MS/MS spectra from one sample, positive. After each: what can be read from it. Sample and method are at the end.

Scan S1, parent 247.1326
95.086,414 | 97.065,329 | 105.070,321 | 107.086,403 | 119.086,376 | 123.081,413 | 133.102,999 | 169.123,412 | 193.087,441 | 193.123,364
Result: Ion formula C15H19O3+; adduct and structure open. Possibly formed in the source. It comes off at 10.0 min.
Fragment ions: 95.086 C7H11+ | 97.065 C6H9O+ | 105.070 C8H9+ | 107.086 C8H11+ | 119.086 C9H11+ | 123.081 C8H11O+ | 133.102 C10H13+ | 193.087 C11H13O3+ | 193.123 C12H17O2+

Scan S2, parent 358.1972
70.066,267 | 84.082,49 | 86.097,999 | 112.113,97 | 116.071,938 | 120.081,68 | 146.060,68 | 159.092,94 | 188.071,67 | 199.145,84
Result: C16H28N3O6+; most likely C16H27N3O6 as [M+H]+. No structure assigned. Class: Carboxylic acids and derivatives. It comes off at 10.0 min.
Possible structures for C16H27N3O6 [M+H]+ (probability): CCC(C)C(NC(=O)C(CO)NC(C)=O)C(=O)N1CCCC1C(=O)O (in silico), p=12% | not listed, p=88%
Fragment ions: 70.066 C4H8N+ | 84.082 C5H10N+ | 86.097 C5H12N+ | 112.113 C7H14N+ | 116.071 C5H10NO2+ | 120.081 C8H10N+ | 146.060 C9H8NO+ | 159.092 C10H11N2+ | 188.071 C11H10NO2+ | 199.145 C10H19N2O2+

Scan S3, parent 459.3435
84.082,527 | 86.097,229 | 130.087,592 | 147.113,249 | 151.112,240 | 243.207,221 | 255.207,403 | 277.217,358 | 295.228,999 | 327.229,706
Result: C24H47N2O6+; most likely C24H46N2O6 as [M+H]+. No structure assigned. It comes off at 10.0 min.
Fragment ions: 84.082 C5H10N+ | 86.097 C5H12N+ | 130.087 C6H12NO2+ | 147.113 C6H15N2O2+ | 151.112 C10H15O+ | 243.207 C13H27N2O2+ | 255.207 C14H27N2O2+ | 295.228 C18H31O3+ | 327.229 C17H31N2O4+

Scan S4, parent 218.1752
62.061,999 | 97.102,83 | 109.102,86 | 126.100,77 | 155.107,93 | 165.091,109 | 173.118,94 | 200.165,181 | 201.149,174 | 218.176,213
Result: Tentative composition C11H24NO3+. It comes off at 10.0 min.
Fragment ions: 62.061 C2H8NO+ | 97.102 C7H13+ | 109.102 C8H13+ | 155.107 C9H15O2+ | 173.118 C9H17O3+ | 200.165 C11H22NO2+ | 201.149 C11H21O3+ | 218.176 C11H24NO3+ precursor

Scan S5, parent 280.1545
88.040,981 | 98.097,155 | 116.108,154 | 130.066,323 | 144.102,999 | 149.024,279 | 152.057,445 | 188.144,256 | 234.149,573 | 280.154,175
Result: Ion formula C15H22NO4+; adduct and structure open. It comes off at 10.0 min.
Fragment ions: 88.040 C3H6NO2+ | 98.097 C6H12N+ | 116.108 C6H14NO+ | 130.066 C9H8N+ | 144.102 C7H14NO2+ | 149.024 C8H5O3+ | 188.144 C13H18N+ | 234.149 C14H20NO2+ | 280.154 C15H22NO4+ precursor

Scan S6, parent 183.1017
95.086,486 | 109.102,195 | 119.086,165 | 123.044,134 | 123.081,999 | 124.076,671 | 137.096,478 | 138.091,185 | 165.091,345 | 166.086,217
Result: Ion formula C10H15O3+; adduct and structure open. Possibly formed in the source. It comes off at 10.0 min.
Fragment ions: 95.086 C7H11+ | 109.102 C8H13+ | 119.086 C9H11+ | 123.044 C7H7O2+ | 123.081 C8H11O+ | 137.096 C9H13O+ | 165.091 C10H13O2+

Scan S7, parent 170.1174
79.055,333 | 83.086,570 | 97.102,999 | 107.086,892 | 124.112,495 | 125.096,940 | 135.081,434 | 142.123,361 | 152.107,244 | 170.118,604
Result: Ion formula C9H16NO2+; adduct and structure open. It comes off at 10.0 min.
Fragment ions: 79.055 C6H7+ | 83.086 C6H11+ | 97.102 C7H13+ | 107.086 C8H11+ | 124.112 C8H14N+ | 125.096 C8H13O+ | 135.081 C9H11O+ | 142.123 C8H16NO+ | 152.107 C9H14NO+ | 170.118 C9H16NO2+ precursor

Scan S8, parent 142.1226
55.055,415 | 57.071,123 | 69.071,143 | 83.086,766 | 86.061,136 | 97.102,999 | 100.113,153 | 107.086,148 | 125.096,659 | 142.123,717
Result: Tentative composition C8H16NO+. It comes off at 10.1 min.
Fragment ions: 55.055 C4H7+ | 57.071 C4H9+ | 69.071 C5H9+ | 83.086 C6H11+ | 86.061 C4H8NO+ | 97.102 C7H13+ | 100.113 C6H14N+ | 107.086 C8H11+ | 125.096 C8H13O+ | 142.123 C8H16NO+ precursor

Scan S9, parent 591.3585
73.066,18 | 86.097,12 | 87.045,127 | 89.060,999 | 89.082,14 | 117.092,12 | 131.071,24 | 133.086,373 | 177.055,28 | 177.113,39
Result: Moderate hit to HO-PEG13-OH, OCCOCCOCCOCCOCCOCCOCCOCCOCCOCCOCCOCCOCCO; C26H54O14 as [M+H]+. The formula is firmer than the structure. It comes off at 10.1 min.
Fragment ions: 87.045 C4H7O2+ | 89.060 C4H9O2+ | 117.092 C6H13O2+ | 131.071 C6H11O3+ | 133.086 C6H13O3+ | 177.113 C8H17O4+

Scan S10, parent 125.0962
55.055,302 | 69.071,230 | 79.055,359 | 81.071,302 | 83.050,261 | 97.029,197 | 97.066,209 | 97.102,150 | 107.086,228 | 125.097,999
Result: Ion formula C8H13O+; adduct and structure open. It comes off at 10.1 min.
Fragment ions: 55.055 C4H7+ | 69.071 C5H9+ | 79.055 C6H7+ | 81.071 C6H9+ | 83.050 C5H7O+ | 97.066 C6H9O+ | 97.102 C7H13+ | 107.086 C8H11+ | 125.097 C8H13O+ precursor

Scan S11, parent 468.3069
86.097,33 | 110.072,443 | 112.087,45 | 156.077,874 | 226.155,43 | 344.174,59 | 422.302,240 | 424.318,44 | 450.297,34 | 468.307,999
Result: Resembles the [M+H]+ spectrum of *NC(Cc1cnc[nH]1)C(=O)O with * = one 13:1 alkyl chain (m/z 336.2646); the precursor differs by +C5H8O4. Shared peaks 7, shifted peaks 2. So [M+H]+ of C24H41N3O6. The formula is firmer than the structure. It comes off at 10.1 min.
Fragment ions: 110.072 C5H8N3+ | 112.087 C5H10N3+ | 156.077 C6H10N3O2+ | 422.302 C23H40N3O4+ | 424.318 C23H42N3O4+ | 468.307 C24H42N3O6+ precursor

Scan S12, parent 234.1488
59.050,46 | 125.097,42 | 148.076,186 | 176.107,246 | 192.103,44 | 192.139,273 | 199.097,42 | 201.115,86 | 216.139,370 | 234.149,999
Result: Ion formula C14H20NO2+; adduct and structure open. It comes off at 10.1 min.
Fragment ions: 59.050 C3H7O+ | 125.097 C8H13O+ | 148.076 C9H10NO+ | 176.107 C11H14NO+ | 192.103 C11H14NO2+ | 192.139 C12H18NO+ | 201.115 C13H15NO+• | 216.139 C14H18NO+ | 234.149 C14H20NO2+ precursor

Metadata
Organism or sample type: Mus musculus
Instrument: Q-Exactive
Study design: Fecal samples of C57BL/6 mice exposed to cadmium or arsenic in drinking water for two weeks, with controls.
Material: feces
Time: 2 weeks exposure
Strain: C57BL/6
Medium: drinking water
Method: nanoLC Q-Exactive positive DDA
Data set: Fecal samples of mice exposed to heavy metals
